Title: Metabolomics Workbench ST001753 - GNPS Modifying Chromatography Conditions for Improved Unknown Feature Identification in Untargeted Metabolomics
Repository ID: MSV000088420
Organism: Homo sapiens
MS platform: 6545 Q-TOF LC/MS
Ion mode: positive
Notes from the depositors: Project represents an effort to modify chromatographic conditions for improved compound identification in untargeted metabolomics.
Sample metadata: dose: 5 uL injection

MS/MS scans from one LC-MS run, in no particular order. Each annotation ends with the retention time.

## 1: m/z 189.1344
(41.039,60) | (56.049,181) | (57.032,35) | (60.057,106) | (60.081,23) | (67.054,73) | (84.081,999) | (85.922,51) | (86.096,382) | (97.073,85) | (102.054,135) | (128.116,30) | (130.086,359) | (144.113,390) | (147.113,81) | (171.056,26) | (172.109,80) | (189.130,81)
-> Main product ions: 144.113 C6H14N3O+, 84.081 C5H10N+. [M+H]+ of C7H16N4O2. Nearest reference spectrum Homoarginine, N=C(N)NCCCCC(N)C(=O)O; the fit is partial, so an isomer is as likely. tR 43.29 min.

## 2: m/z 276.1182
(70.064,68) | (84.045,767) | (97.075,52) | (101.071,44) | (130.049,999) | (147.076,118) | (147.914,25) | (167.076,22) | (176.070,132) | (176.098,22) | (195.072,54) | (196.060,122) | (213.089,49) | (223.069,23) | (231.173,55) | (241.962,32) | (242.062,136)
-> Fragments: 196.060 C9H10NO4+, 147.076 C5H11N2O3+, 130.049 C5H8NO3+, 101.071 C4H9N2O+, 97.075 C5H9N2+, 84.045 C4H6NO+. Composition C10H18N3O6+; not identified further. Confidence 1.00. tR 52.30 min.

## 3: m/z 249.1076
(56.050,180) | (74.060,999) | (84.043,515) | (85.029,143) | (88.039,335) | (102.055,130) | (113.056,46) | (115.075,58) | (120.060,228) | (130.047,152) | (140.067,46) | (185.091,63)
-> Assigned ions: 185.091 C8H13N2O3+, 102.055 C4H8NO2+, 88.039 C3H6NO2+, 85.029 C4H5O2+, 74.060 C3H8NO+, 56.050 C3H6N+. Ion C9H17N2O6+, likely [M+H]+ of C9H16N2O6; structure open. Likely class: Carboxylic acids and derivatives. Confidence 0.92. tR 46.26 min.
Ranked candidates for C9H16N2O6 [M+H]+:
39% Thr-Glu, CC(O)C(N)C(=O)NC(CCC(=O)O)C(=O)O
61% something else

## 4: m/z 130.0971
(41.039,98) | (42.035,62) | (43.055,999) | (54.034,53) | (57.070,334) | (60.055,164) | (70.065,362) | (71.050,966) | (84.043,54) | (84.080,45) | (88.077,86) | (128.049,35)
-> Peaks explained: 71.050 C4H7O+, 43.055 C3H7+. Ion C5H12N3O+, likely [M+H]+ of C5H11N3O; structure open. Confidence 0.92. tR 44.60 min.
Ranked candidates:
34% 4-guanidinobutanal, N=C(N)NCCCC=O as [M+H]+
11% 1-(diaminomethylidene)pyrrolidin-1-ium-2-ol, NC(N)=[N+]1CCCC1O as [M+H]+
55% something else

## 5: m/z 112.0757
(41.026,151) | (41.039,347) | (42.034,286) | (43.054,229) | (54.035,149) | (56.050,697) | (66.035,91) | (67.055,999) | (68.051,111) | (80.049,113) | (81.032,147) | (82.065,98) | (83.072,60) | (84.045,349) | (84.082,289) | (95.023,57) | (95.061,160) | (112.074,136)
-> Fragment formulas: 84.045 C4H6NO+, 67.055 C5H7+, 56.050 C3H6N+, 41.039 C3H5+. Ion C6H10NO+, likely [M+H]+ of C6H9NO; structure open. Confidence 0.92. tR 46.76 min.
Ranked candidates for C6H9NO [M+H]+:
32% 2,3,4,5-tetrahydropyridine-6-carbaldehyde, O=CC1=NCCCC1
8% 1,2,3,4-tetrahydropyridine-5-carbaldehyde, O=CC1=CNCCC1
60% something else

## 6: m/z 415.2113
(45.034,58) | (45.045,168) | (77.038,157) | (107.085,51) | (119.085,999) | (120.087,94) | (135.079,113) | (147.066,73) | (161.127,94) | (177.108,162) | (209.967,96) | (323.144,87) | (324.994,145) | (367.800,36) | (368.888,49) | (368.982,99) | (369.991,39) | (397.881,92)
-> Fragments: 147.066 C6H11O4+, 119.085 C9H11+, 77.038 C6H5+, 45.034 C2H5O+. Composition C24H31O6+; not identified further. Confidence 0.94. tR 52.79 min.

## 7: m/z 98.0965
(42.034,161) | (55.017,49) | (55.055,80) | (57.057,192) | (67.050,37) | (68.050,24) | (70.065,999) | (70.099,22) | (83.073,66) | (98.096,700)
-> Assigned ions: 70.065 C4H8N+, 55.055 C4H7+, 42.034 C2H4N+. Composition C6H12N+; not identified further. Confidence 1.00. tR 42.78 min.
Ranked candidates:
10% 1-methylpiperidin-3-ol, CN1CCCC(O)C1 as [M+H-H2O]+
5% 1-methyl-1-azoniabicyclo[3.1.0]hexane, C[N+]12CCCC1C2 as [M]+
3% 1-ethyl-3,4-dihydro-2H-pyrrol-1-ium, CC[N+]1=CCCC1 as [M]+
82% something else

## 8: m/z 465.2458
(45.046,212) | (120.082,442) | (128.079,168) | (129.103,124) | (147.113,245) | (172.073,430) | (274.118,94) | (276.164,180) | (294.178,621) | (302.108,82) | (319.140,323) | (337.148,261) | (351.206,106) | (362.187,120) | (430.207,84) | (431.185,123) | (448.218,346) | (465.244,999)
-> Peaks explained: 448.218 C21H30N5O6+, 337.148 C15H21N4O5+, 319.140 C15H19N4O4+. Ion C21H33N6O6+, likely [M+H]+ of C21H32N6O6; structure open. Confidence 0.94. tR 43.64 min.
Ranked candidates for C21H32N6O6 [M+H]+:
21% NCCCCC(NC(=O)C(Cc1ccccc1)NC(=O)CNC(=O)C(N)CC(N)=O)C(=O)O (in silico)
79% something else

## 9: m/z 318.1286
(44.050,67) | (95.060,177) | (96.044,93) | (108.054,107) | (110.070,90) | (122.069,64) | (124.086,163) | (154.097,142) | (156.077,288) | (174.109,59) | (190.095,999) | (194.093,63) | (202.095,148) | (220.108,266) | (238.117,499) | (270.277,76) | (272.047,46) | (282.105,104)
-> Peaks explained: 238.117 C11H16N3O3+, 220.108 C11H14N3O2+, 156.077 C6H10N3O2+, 95.060 C5H7N2+. Ion C12H20N3O7+, likely [M+H]+ of C12H19N3O7; structure open. Confidence 0.95. tR 43.79 min.
Ranked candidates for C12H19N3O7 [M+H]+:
19% <small>D</small>-Fructose-<small>L</small>-histidine, O=C(O)C(Cc1cnc[nH]1)NCC(=O)C(O)C(O)C(O)CO
12% N-(1-Deoxy-1-fructosyl)histidine, O=C(O)C(Cc1c[nH]cn1)NCC1(O)OC(CO)C(O)C1O
5% O=C(O)C(Cc1cnc[nH]1)NCC1(O)OCC(O)C(O)C1O
64% something else

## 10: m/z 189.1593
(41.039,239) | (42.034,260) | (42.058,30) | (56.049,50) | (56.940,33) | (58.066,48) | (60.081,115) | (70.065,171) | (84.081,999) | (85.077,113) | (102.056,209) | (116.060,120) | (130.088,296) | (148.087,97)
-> Main product ions: 102.056 C4H8NO2+, 84.081 C5H10N+, 70.065 C4H8N+, 60.081 C3H10N+, 42.034 C2H4N+, 41.039 C3H5+. Composition C9H21N2O2+; not identified further. Confidence 0.99. tR 42.94 min.

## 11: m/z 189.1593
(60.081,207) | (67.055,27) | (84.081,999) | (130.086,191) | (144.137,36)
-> Losses: C3H9N (trimethylamine) to 130.086. Diagnostic: 60.081 protonated trimethylamine. [M+H]+ of Nepsilon,nepsilon,nepsilon-trimethyllysine (C9H20N2O2); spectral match. C[N+](C)(C)CCCCC(N)C(=O)[O-]. tR 42.33 min.

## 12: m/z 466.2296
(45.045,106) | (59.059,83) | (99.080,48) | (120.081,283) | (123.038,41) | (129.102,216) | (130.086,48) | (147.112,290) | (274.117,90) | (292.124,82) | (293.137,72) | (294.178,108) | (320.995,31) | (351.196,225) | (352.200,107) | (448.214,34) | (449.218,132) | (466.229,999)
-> Peaks explained: 292.124 C9H18N5O6+, 274.117 C14H16N3O3+, 147.112 C6H15N2O2+, 129.102 C6H13N2O+, 120.081 C8H10N+, 59.059 C2H7N2+. Ion C21H32N5O7+, likely [M+H]+ of C21H31N5O7; structure open. Confidence 0.92. tR 47.05 min.
Ranked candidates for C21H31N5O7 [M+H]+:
22% NCCCCC(NC(=O)C(Cc1ccccc1)NC(=O)CNC(=O)C(N)CC(=O)O)C(=O)O (in silico)
78% something else

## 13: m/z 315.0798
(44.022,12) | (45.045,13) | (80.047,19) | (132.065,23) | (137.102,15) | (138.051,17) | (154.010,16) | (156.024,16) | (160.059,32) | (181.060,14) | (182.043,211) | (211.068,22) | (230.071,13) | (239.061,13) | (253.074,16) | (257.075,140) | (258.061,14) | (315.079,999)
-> Fragment formulas: 257.075 C8H14N2NaO6+, 182.043 C6H9NNaO4+. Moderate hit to EDTA, O=C(O)CN(CCN(CC(=O)O)CC(=O)O)CC(=O)O; C10H16N2O8 as [M+Na]+. The formula is firmer than the structure. tR 42.26 min.

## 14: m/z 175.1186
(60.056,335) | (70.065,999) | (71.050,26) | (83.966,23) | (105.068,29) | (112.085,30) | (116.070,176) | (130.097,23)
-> Assigned ions: 116.070 C5H10NO2+, 70.065 C4H8N+. [M+H]+ of Arginine (C6H14N4O2); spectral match. C(CNC(=N)N)CC(N)C(=O)O. tR 44.42 min.

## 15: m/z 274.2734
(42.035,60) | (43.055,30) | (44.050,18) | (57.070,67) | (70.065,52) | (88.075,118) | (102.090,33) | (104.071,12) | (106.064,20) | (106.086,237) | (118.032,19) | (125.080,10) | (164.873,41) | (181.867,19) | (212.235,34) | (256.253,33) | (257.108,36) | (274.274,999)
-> Main product ions: 106.086 C4H12NO2+, 88.075 C4H10NO+. Ion C16H36NO2+, likely [M+H]+ of C16H35NO2; structure open. Confidence 0.94. tR 49.55 min.
Ranked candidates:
39% Lauryldiethanolamine, CCCCCCCCCCCCN(CCO)CCO as [M+H]+
38% Palmitic acid, CCCCCCCCCCCCCCCC(=O)O as [M+NH4]+
5% Methyl pentadecanoate, CCCCCCCCCCCCCCC(=O)OC as [M+NH4]+
18% something else

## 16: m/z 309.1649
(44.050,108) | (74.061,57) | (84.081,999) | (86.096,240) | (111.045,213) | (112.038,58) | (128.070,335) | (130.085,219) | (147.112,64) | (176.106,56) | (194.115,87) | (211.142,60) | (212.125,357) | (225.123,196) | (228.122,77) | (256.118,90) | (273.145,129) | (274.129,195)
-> Main product ions: 128.070 C6H10NO2+, 86.096 C5H12N+, 84.081 C5H10N+. Ion C12H25N2O7+, likely [M+H]+ of C12H24N2O7; structure open. Confidence 0.97. tR 56.29 min.
Ranked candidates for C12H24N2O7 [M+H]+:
27% fructosyl-lysine, NC(CCCCNCC(=O)C(O)C(O)C(O)CO)C(=O)O
6% NCCCCC(NCC1(O)OC(CO)C(O)C1O)C(=O)O
4% NC(CCCCNC1(CO)OC(CO)C(O)C1O)C(=O)O
4% NC(CCCCNCC1(O)OCC(O)C(O)C1O)C(=O)O
3% NCCCCC(NCC(=O)C(O)C(O)C(O)CO)C(=O)O
56% something else

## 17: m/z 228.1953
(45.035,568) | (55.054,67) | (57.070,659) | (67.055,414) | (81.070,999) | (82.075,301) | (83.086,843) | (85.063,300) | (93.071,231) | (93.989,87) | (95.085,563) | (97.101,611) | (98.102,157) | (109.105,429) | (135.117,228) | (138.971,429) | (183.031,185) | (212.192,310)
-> Fragments: 97.101 C7H13+, 95.085 C7H11+, 83.086 C6H11+, 81.070 C6H9+, 67.055 C5H7+, 57.070 C4H9+. Composition C13H26NO2+; not identified further. Confidence 0.97. tR 52.37 min.

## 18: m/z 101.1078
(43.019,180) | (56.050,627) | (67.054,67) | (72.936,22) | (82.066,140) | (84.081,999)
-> Peaks explained: 84.081 C5H10N+, 56.050 C3H6N+. Ion C5H13N2+, likely [M+H]+ of C5H12N2; structure open. Confidence 0.96. tR 46.91 min.
Ranked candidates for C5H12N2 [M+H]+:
8% piperidin-3-amine, NC1CCCNC1
8% piperidin-4-amine, NC1CCNCC1
8% NCC1CCCN1
76% something else

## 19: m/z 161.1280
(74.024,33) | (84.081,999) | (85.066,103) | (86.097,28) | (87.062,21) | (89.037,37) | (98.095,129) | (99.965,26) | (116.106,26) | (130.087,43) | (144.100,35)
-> Fragment formulas: 116.106 C6H14NO+, 98.095 C6H12N+, 84.081 C5H10N+, 74.024 C2H4NO2+. C7H16N2O2, seen as [M+H]+. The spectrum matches N-Methyllysine, CNCCCCC(N)C(=O)O (MSI level 2). tR 42.60 min.

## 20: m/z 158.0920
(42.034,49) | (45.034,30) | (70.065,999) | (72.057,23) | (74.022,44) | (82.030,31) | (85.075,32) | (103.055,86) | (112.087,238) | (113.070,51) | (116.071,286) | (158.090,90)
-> Peaks explained: 116.071 C5H10NO2+, 70.065 C4H8N+. Ion C6H12N3O2+, likely [M+H]+ of C6H11N3O2; structure open. Likely class: Carboxylic acids and derivatives. Confidence 0.97. tR 44.62 min.

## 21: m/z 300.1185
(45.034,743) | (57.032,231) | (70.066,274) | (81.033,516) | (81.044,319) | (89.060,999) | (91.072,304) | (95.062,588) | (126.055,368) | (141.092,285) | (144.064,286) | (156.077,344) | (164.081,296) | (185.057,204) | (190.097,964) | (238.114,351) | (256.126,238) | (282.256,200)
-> Composition C12H18N3O6+; not identified further. This ion alone may not settle the call. Confidence 0.93. tR 43.86 min.

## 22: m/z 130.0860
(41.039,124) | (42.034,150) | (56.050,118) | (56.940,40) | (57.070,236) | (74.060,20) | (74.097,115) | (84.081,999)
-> Peaks explained: 84.081 C5H10N+, 57.070 C4H9+. Ion C6H12NO2+, likely [M+H]+ of C6H11NO2; structure open. Confidence 0.98. tR 43.01 min.

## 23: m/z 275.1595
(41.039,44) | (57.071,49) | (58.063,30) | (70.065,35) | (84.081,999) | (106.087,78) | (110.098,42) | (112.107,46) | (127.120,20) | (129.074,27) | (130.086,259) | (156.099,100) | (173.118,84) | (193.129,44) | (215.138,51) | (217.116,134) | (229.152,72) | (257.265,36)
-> Main product ions: 130.086 C6H12NO2+, 84.081 C5H10N+. Ion C12H23N2O5+, likely [M+H]+ of C12H22N2O5; structure open. Likely class: Carboxylic acids and derivatives. Confidence 0.90. tR 45.66 min.

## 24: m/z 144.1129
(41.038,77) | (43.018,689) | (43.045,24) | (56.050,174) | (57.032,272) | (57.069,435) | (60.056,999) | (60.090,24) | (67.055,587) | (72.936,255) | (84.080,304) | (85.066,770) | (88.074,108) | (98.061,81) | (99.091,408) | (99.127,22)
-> Ion C6H14N3O+, likely [M+H]+ of C6H13N3O; structure open. Confidence 0.94. tR 43.43 min.

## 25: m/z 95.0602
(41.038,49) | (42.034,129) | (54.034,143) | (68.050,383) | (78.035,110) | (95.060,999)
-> Main product ions: 78.035 C5H4N+, 68.050 C4H6N+, 54.034 C3H4N+, 42.034 C2H4N+. Composition C5H7N2+; not identified further. Confidence 1.00. tR 41.53 min.
